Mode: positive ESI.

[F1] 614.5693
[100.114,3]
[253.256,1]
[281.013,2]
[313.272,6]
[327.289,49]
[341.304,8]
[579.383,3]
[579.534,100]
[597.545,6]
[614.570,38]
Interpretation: Level 3: DG 17:0_17:0 | C37H72O5 | [M+NH4]+. Observed at 8.4 min.
Annotated peaks: 614.570 C37H76NO5+ (precursor); 597.545 C37H73O5+ (loss of NH3); 579.534 C37H71O4+ (loss of H2O + NH3); 341.304 C21H41O3+; 327.289 C20H39O3+; 313.272 C19H37O3+

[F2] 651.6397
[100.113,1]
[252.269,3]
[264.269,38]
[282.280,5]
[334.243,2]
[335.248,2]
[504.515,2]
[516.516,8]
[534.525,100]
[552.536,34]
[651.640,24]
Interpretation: [M+NH4]+ of Cer 41:2;O2, C41H79NO3. Confidence 0.91. Observed at 7.2 min.
Annotated peaks: 651.640 C41H83N2O3+ (precursor); 552.536 C35H70NO3+ (loss of C6H13N); 534.525 C35H68NO2+; 282.280 C18H36NO+; 264.269 C18H34N+

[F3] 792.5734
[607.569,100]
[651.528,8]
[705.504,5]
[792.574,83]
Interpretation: Composition C42H83NO10P+; not identified further. Likely class: Glycerophospholipids. Confidence 1.00. Observed at 6.8 min.
Annotated peaks: 792.574 C42H83NO10P+ (precursor); 705.504 C38H74O9P+ (loss of C4H9NO); 607.569 C39H75O4+

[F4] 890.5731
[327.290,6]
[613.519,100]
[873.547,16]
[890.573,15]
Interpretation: C46H85NO13P+; most likely C46H81O13P as [M+NH4]+. No structure assigned. Likely class: Glycerophospholipids. Confidence 0.99. Observed at 5.5 min.
Annotated peaks: 890.573 C46H85NO13P+ (precursor); 873.547 C46H82O13P+ (loss of NH3); 613.519 C40H69O4+; 327.290 C20H39O3+

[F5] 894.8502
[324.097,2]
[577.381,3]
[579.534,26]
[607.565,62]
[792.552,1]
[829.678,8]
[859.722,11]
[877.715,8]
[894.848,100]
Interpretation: Level 3: TG 53:0 | C56H108O6 | [M+NH4]+. Only the total of carbons and double bonds is known. Observed at 11.2 min.
Annotated peaks: 894.848 C56H112NO6+ (precursor); 607.565 C39H75O4+; 579.534 C37H71O4+

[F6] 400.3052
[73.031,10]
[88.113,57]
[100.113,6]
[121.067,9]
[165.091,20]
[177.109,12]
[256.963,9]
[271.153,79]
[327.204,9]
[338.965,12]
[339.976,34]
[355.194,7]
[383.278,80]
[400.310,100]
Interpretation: Composition C22H42NO5+; not identified further. Likely class: Benzene and substituted derivatives. Confidence 0.99. Observed at 2.2 min.
Annotated peaks: 400.310 C22H42NO5+ (precursor); 383.278 C22H39O5+ (loss of NH3); 271.153 C14H23O5+; 165.091 C10H13O2+

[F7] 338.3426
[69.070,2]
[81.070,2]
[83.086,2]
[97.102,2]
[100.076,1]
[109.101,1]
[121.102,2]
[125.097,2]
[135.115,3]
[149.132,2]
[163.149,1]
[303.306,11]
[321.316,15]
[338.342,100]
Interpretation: Composition C22H44NO+; not identified further. Likely class: Fatty Acyls. Confidence 1.00. Observed at 4.5 min.
Annotated peaks: 338.342 C22H44NO+ (precursor); 321.316 C22H41O+ (loss of NH3); 303.306 C22H39+ (loss of H2O + NH3); 163.149 C12H19+; 149.132 C11H17+; 125.097 C8H13O+; 121.102 C9H13+; 109.101 C8H13+; 100.076 C5H10NO+; 97.102 C7H13+; 83.086 C6H11+; 81.070 C6H9+; 69.070 C5H9+

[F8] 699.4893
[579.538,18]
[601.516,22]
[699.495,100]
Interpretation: C37H73NaO8P+; most likely C37H73O8P as [M+Na]+. No structure assigned. Likely class: Glycerophospholipids. Confidence 0.99. Observed at 16.7 min.
Annotated peaks: 699.495 C37H73NaO8P+ (precursor); 601.516 C37H70NaO4+ (loss of H3PO4)

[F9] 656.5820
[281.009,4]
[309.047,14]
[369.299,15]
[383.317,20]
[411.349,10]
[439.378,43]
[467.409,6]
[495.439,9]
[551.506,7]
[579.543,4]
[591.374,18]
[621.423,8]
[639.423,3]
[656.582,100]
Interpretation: Lipid: TG 36:0 (C39H74O6, [M+NH4]+). Observed at 8.8 min.
Annotated peaks: 656.582 C39H78NO6+ (precursor); 551.506 C35H67O4+; 495.439 C31H59O4+; 467.409 C29H55O4+; 439.378 C27H51O4+; 411.349 C25H47O4+; 383.317 C23H43O4+; 369.299 C22H41O4+

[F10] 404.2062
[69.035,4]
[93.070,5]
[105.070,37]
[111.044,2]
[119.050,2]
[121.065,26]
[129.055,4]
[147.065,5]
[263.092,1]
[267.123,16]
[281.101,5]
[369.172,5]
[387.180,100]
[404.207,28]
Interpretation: C22H30NO6+; most likely C22H26O6 as [M+NH4]+. No structure assigned. Confidence 0.99. Observed at 0.4 min.
Annotated peaks: 404.207 C22H30NO6+ (precursor); 387.180 C22H27O6+ (loss of NH3); 369.172 C22H25O5+ (loss of H2O + NH3); 281.101 C14H17O6+; 267.123 C14H19O5+; 147.065 C6H11O4+; 121.065 C8H9O+; 105.070 C8H9+; 93.070 C7H9+
Structure candidates for C22H26O6 [M+NH4]+, most likely first: 47% Cc1ccc(C2OC3COC(c4ccc(C)cc4)OC3C(C(O)CO)O2)cc1; 6% Cc1cccc(C2OC3COC(c4cccc(C)c4)OC3C(C(O)CO)O2)c1; 5% Cc1ccccc1C1OC2COC(c3ccccc3C)OC2C(C(O)CO)O1; 4% Cc1ccc(C2OCC(C3OC(c4ccc(C)cc4)OC3C(O)CO)O2)cc1; 38% none of these

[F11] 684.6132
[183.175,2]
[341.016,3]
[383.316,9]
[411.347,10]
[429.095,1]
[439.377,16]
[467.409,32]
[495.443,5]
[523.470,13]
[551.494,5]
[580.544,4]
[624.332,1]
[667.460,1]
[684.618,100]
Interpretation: Lipid: TG 38:0 (C41H78O6, [M+NH4]+). Observed at 9.1 min.
Annotated peaks: 684.618 C41H82NO6+ (precursor); 580.544 C40H70NO+; 523.470 C33H63O4+; 495.443 C31H59O4+; 467.409 C29H55O4+; 439.377 C27H51O4+; 411.347 C25H47O4+; 383.316 C23H43O4+; 183.175 C12H23O+

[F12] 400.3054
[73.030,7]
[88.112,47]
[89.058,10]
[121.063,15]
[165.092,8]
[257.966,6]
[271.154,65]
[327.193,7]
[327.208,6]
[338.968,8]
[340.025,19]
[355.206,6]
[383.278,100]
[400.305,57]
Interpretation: Composition C22H42NO5+; not identified further. Likely class: Benzene and substituted derivatives. Confidence 0.99. Observed at 2.6 min.
Annotated peaks: 400.305 C22H42NO5+ (precursor); 383.278 C22H39O5+ (loss of NH3); 271.154 C14H23O5+; 165.092 C10H13O2+

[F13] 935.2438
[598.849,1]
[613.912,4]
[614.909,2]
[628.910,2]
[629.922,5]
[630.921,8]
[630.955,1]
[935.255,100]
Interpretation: No annotation. Observed at 10.5 min.

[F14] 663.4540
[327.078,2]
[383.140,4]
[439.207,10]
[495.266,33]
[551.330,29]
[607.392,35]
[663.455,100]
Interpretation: [M+H]+ of Tris(2,4-di-tert-butylphenyl)phosphate (C42H63O4P); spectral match. CC(C)(C)c1ccc(OP(=O)(Oc2ccc(C(C)(C)C)cc2C(C)(C)C)Oc2ccc(C(C)(C)C)cc2C(C)(C)C)c(C(C)(C)C)c1. (Organic phosphoric acids and derivatives). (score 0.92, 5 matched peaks). Observed at 7.6 min.
Annotated peaks: 663.455 C42H64O4P+ (precursor); 607.392 C38H56O4P+ (loss of C4H8); 551.330 C34H48O4P+; 495.266 C30H40O4P+; 439.207 C26H32O4P+; 383.140 C22H24O4P+

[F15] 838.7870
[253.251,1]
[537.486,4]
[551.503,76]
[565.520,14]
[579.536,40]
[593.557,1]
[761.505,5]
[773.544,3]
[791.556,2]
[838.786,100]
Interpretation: [M+NH4]+ of TG 49:0, C52H100O6 (rule-based lipid annotation). Observed at 10.6 min.
Annotated peaks: 838.786 C52H104NO6+ (precursor); 579.536 C37H71O4+; 565.520 C36H69O4+; 551.503 C35H67O4+; 537.486 C34H65O4+

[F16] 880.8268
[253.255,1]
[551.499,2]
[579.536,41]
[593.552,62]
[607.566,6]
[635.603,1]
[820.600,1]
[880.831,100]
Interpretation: triacylglycerol; TG 52:0; C55H106O6; [M+NH4]+. Observed at 11.0 min.
Annotated peaks: 880.831 C55H110NO6+ (precursor); 607.566 C39H75O4+; 593.552 C38H73O4+; 579.536 C37H71O4+

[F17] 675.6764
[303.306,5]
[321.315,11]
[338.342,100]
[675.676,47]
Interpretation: Composition C44H87N2O2+; not identified further. Likely class: Fatty Acyls. Confidence 0.98. Observed at 4.5 min.
Annotated peaks: 675.676 C44H87N2O2+ (precursor); 338.342 C22H44NO+; 321.315 C22H41O+; 303.306 C22H39+

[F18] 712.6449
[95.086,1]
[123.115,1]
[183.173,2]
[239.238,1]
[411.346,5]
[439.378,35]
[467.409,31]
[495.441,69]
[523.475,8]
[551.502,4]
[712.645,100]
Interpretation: Level 3: TG 40:0 | C43H82O6 | [M+NH4]+. Observed at 9.5 min.
Annotated peaks: 712.645 C43H86NO6+ (precursor); 551.502 C35H67O4+; 523.475 C33H63O4+; 495.441 C31H59O4+; 467.409 C29H55O4+; 439.378 C27H51O4+; 411.346 C25H47O4+

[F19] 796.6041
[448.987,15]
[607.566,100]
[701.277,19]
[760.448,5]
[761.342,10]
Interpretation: Lipid: PG 36:0 (C42H83O10P, [M+NH4]+). Observed at 6.9 min.
Annotated peaks: 607.566 C39H75O4+

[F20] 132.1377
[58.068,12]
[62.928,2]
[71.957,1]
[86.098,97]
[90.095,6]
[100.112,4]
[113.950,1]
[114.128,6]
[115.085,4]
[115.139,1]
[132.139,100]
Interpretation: Composition C7H18NO+; not identified further. Likely class: Organonitrogen compounds. May be an in-source fragment. Confidence 1.00. Observed at 6.9 min.
Annotated peaks: 132.139 C7H18NO+ (precursor); 114.128 C7H16N+ (loss of H2O); 86.098 C5H12N+ (loss of C2H6O)

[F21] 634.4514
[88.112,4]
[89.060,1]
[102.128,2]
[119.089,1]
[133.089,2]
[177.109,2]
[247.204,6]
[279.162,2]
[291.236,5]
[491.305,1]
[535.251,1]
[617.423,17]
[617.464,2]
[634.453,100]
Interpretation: Composition C33H64NO10+; not identified further. Likely class: Phenol ethers. Confidence 1.00. Observed at 1.3 min.
Annotated peaks: 634.453 C33H64NO10+ (precursor); 617.423 C33H61O10+ (loss of NH3); 247.204 C17H27O+; 89.060 C4H9O2+

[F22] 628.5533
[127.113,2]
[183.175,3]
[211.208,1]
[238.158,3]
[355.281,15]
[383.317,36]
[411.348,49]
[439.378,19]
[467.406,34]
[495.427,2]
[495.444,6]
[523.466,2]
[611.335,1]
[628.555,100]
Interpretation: Lipid: TG 34:0 (C37H70O6, [M+NH4]+). Sum composition; the individual chains are not resolved. Observed at 8.3 min.
Annotated peaks: 628.555 C37H74NO6+ (precursor); 467.406 C29H55O4+; 439.378 C27H51O4+; 411.348 C25H47O4+; 383.317 C23H43O4+; 238.158 C17H20N+; 183.175 C12H23O+

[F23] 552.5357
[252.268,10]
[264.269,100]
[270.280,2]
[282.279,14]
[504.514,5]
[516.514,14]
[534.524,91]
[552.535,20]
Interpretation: Fragments are those of a ceramide. Mass fits Cer 18:1;O2/17:0, C35H69NO3, as [M+H]+. Double-bond positions are not determined. Observed at 7.1 min.
Annotated peaks: 552.535 C35H70NO3+ (precursor); 534.524 C35H68NO2+ (loss of H2O); 516.514 C35H66NO+ (loss of 2 H2O); 504.514 C34H66NO+ (loss of CH4O2); 282.279 C18H36NO+; 264.269 C18H34N+; 252.268 C17H34N+

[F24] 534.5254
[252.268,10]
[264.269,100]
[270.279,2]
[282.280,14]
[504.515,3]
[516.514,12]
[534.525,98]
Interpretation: Composition C35H68NO2+; not identified further. Likely class: Sphingolipids. Confidence 1.00. Observed at 7.1 min.
Annotated peaks: 534.525 C35H68NO2+ (precursor); 516.514 C35H66NO+ (loss of H2O); 282.280 C18H36NO+; 264.269 C18H34N+; 252.268 C17H34N+

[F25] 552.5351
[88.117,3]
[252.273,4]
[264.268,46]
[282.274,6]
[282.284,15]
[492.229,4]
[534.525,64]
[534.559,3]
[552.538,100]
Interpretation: C35H70NO3+; most likely C35H69NO3 as [M+H]+. No structure assigned. Likely class: Sphingolipids. Confidence 0.95. Observed at 7.8 min.
Annotated peaks: 552.538 C35H70NO3+ (precursor); 534.525 C35H68NO2+ (loss of H2O); 264.268 C18H34N+

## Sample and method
Run type: standard
Material: lipid standards
Method: QTOF positive mode
Dataset: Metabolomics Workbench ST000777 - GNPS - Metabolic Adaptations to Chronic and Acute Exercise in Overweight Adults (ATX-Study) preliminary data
